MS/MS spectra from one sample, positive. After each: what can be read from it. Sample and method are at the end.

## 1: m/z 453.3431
[453.344, 1.00](C24H45N4O4+ precursor)  [100.112, 0.63](C6H14N+)  [210.149, 0.29](C12H20NO2+)  [209.165, 0.28](C12H21N2O+)  [435.333, 0.26](C24H43N4O3+)  [182.154, 0.19](C11H20NO+)  [226.192, 0.09](C12H24N3O+)  [83.086, 0.08](C6H11+)  [326.279, 0.06]  [336.227, 0.05](C18H30N3O3+)  [128.071, 0.05](C6H10NO2+)  [111.044, 0.05](C6H7O2+)  [139.087, 0.05](C7H11N2O+)  [55.055, 0.04](C4H7+)  [436.336, 0.03]  [127.087, 0.02]  [140.071, 0.02]  [100.076, 0.02]
Assignment: Ion formula C24H45N4O4+; adduct and structure open. Class: Lactams. Estimated probability 0.99.

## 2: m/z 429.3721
[165.091, 1.00](C10H13O2+)  [429.371, 0.37](C29H49O2+ precursor)  [163.111, 0.17](C11H15O+)  [177.091, 0.14](C11H13O2+)  [57.070, 0.13](C4H9+)  [205.122, 0.12](C13H17O2+)  [191.107, 0.11](C12H15O2+)  [71.085, 0.11](C5H11+)  [149.096, 0.10](C10H13O+)  [85.101, 0.07](C6H13+)  [81.070, 0.06](C6H9+)  [95.085, 0.06](C7H11+)  [175.111, 0.06](C12H15O+)  [219.137, 0.06]  [137.096, 0.06](C9H13O+)  [69.070, 0.03]
Assignment: Ion formula C29H49O2+; adduct and structure open. Class: Prenol lipids. Estimated probability 0.99.

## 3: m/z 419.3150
[71.086, 1.00](C5H11+)  [149.023, 0.87](C8H5O3+)  [85.101, 0.48](C6H13+)  [57.070, 0.36](C4H9+)  [194.118, 0.09]
Assignment: Ion C26H43O4+; neutral C26H42O4, RDBE 6; structure open.

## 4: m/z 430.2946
[412.284, 1.00](C26H38NO3+)  [337.252, 0.75](C24H33O+)  [76.039, 0.47](C2H6NO2+)  [319.241, 0.35](C24H31+)  [209.133, 0.26](C16H17+)  [158.081, 0.24](C7H12NO3+ from *C(C)CCC(=O)NCC(=O)O)  [227.143, 0.21](C16H19O+)  [213.164, 0.21](C16H21+)  [199.148, 0.21](C15H19+)  [107.085, 0.14](C8H11+)  [159.117, 0.14](C12H15+)  [95.086, 0.14](C7H11+)  [430.294, 0.13](C26H40NO4+ precursor)  [81.070, 0.13](C6H9+)  [133.101, 0.12](C10H13+)  [157.101, 0.11](C12H13+)  [105.070, 0.11](C8H9+)  [227.179, 0.11](C17H23+)  [119.086, 0.11](C9H11+)  [185.132, 0.10](C14H17+)  [225.163, 0.10](C17H21+)  [171.117, 0.10](C13H15+)  [413.288, 0.10]  [183.117, 0.09](C14H15+)  [131.085, 0.09](C10H11+)  [145.102, 0.08](C11H13+)  [147.117, 0.08](C11H15+)  [93.070, 0.07](C7H9+)
Assignment: Putatively glycocholic acid (C26H43NO6, [M+H-2H2O]+): CC(CCC(=O)NCC(=O)O)C1CCC2C3C(O)CC4CC(O)CCC4(C)C3CC(O)C12C No standard was run, so an isomer is possible. (Steroids and steroid derivatives).

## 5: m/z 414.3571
[195.174, 1.00](C13H23O+)  [100.112, 0.92](C6H14N+)  [69.962, 0.39]  [195.138, 0.33](C12H19O2+)  [194.117, 0.26](C11H16NO2+)  [69.955, 0.20]  [308.294, 0.18](C20H38NO+)  [195.103, 0.16]  [368.164, 0.11]  [83.086, 0.11](C6H11+)  [93.036, 0.08]  [414.356, 0.06](C24H48NO4+ precursor)  [196.091, 0.05]  [75.026, 0.05]  [69.070, 0.03]  [98.915, 0.03]
Assignment: Ion formula C24H48NO4+; adduct and structure open. Estimated probability 0.93.

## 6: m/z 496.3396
[184.073, 1.00](C5H15NO4P+)  [104.107, 0.70](C5H14NO+)  [86.096, 0.31](C5H12N+)  [496.339, 0.19](C24H51NO7P+ precursor)  [125.000, 0.15](C2H6O4P+)  [60.081, 0.08](C3H10N+)  [478.329, 0.04](C24H49NO6P+)
Assignment: lysophosphatidylcholine; LPC 16:0; C24H50NO7P; [M+H]+. Branching and the place of the chain on the backbone are not determined.

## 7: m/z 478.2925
[337.274, 1.00](C21H37O3+)  [195.175, 0.57](C13H23O+)  [62.060, 0.30](C2H8NO+)  [81.070, 0.27](C6H9+)  [67.054, 0.22](C5H7+)  [195.138, 0.20](C12H19O2+)  [95.086, 0.13](C7H11+)  [69.070, 0.07](C5H9+)  [306.280, 0.06](C20H36NO+)  [98.984, 0.06](H4O4P+)  [195.103, 0.06]  [79.054, 0.05](C6H7+)  [109.101, 0.04](C8H13+)  [478.293, 0.04](C23H45NO7P+ precursor)  [83.086, 0.04](C6H11+)  [57.034, 0.04](C3H5O+)  [69.971, 0.04]  [155.011, 0.03]  [121.101, 0.03]  [135.117, 0.03]  [216.063, 0.03]  [88.048, 0.03]
Assignment: Lipid: LPE 18:2 (C23H44NO7P, [M+H]+). Double-bond position and branching are not determined.

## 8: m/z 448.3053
[91.054, 1.00](C7H7+)  [195.138, 0.78](C12H19O2+)  [79.054, 0.76](C6H7+)  [194.118, 0.72](C11H16NO2+)  [105.070, 0.61](C8H9+)  [67.054, 0.53](C5H7+)  [128.062, 0.44](C10H8+•)  [129.070, 0.35](C10H9+)  [142.078, 0.33](C11H10+•)  [93.070, 0.28](C7H9+)  [196.091, 0.26]  [141.070, 0.25](C11H9+)  [119.085, 0.16](C9H11+)  [70.897, 0.15]  [143.085, 0.15](C11H11+)  [95.049, 0.15](C6H7O+)  [157.101, 0.14](C12H13+)  [55.055, 0.14](C4H7+)  [105.045, 0.12]  [115.054, 0.12](C9H7+)  [81.070, 0.12](C6H9+)  [117.070, 0.10](C9H9+)  [153.070, 0.10](C12H9+)  [131.086, 0.10](C10H11+)  [179.086, 0.09](C14H11+)  [165.070, 0.09](C13H9+)  [98.925, 0.08]  [65.039, 0.08](C5H5+)
Assignment: Ion formula C26H42NO5+; adduct and structure open. Estimated probability 1.00.

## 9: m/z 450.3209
[195.138, 1.00](C12H19O2+)  [195.174, 0.53](C13H23O+)  [195.102, 0.45](C11H15O3+)  [68.967, 0.19]  [414.302, 0.19]  [69.084, 0.17]  [69.956, 0.14]  [69.966, 0.08]  [194.118, 0.07](C11H16NO2+)  [97.130, 0.04]
Assignment: Ion formula C26H44NO5+; adduct and structure open. Class: Steroids and steroid derivatives. Estimated probability 0.99.

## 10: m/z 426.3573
[85.029, 1.00](C4H5O2+)  [426.358, 0.47](C25H48NO4+ precursor)  [60.081, 0.08](C3H10N+)  [194.117, 0.04](C11H16NO2+)  [195.174, 0.03]  [367.281, 0.03]
Assignment: Ion formula C25H48NO4+; adduct and structure open. Class: Fatty Acyls. Estimated probability 1.00.

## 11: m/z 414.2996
[414.300, 1.00](C26H40NO3+ precursor)  [76.039, 0.63](C2H6NO2+)  [339.268, 0.42](C24H35O+)  [321.258, 0.28](C24H33+)  [201.164, 0.27](C15H21+)  [81.070, 0.26](C6H9+)  [158.081, 0.26](C7H12NO3+ from *C(C)CCC(=O)NCC(=O)O)  [107.086, 0.25](C8H11+)  [215.180, 0.23](C16H23+)  [95.086, 0.23](C7H11+)  [133.102, 0.23](C10H13+)  [121.101, 0.21](C9H13+)  [147.117, 0.20](C11H15+)  [161.133, 0.20](C12H17+)  [135.117, 0.19](C10H15+)  [93.070, 0.18](C7H9+)  [109.101, 0.17](C8H13+)  [119.086, 0.17](C9H11+)  [105.070, 0.15](C8H9+)  [159.117, 0.15](C12H15+)  [175.148, 0.15](C13H19+)  [149.133, 0.15](C11H17+)  [145.102, 0.13](C11H13+)  [195.138, 0.12]  [189.165, 0.10](C14H21+)  [177.128, 0.10](C12H17O+)  [187.149, 0.09](C14H19+)  [67.055, 0.09](C5H7+)
Assignment: Level 2: Glycoursodeoxycholic acid | C26H43NO5 | [M+H-2H2O]+ | CC(CCC(=O)NCC(=O)O)C1CCC2C3C(O)CC4CC(O)CCC4(C)C3CCC12C A positional isomer or stereoisomer could give the same spectrum. (Lipids and lipid-like molecules / Steroids and steroid derivatives).

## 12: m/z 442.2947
[107.049, 1.00](C7H7O+)  [163.112, 0.48](C11H15O+)  [285.148, 0.33](C18H21O3+)  [191.107, 0.26](C12H15O2+)  [229.086, 0.16](C14H13O3+)  [247.170, 0.10](C16H23O2+)  [57.070, 0.09](C4H9+)  [369.206, 0.08](C23H29O4+)  [219.174, 0.07](C15H23O+)  [135.044, 0.06](C8H7O2+)  [442.293, 0.05](C27H40NO4+ precursor)  [313.144, 0.05](C19H21O4+)
Assignment: Ion C27H40NO4+, likely [M+NH4]+ of C27H36O4; structure open. Class: Benzene and substituted derivatives. Estimated probability 0.95.
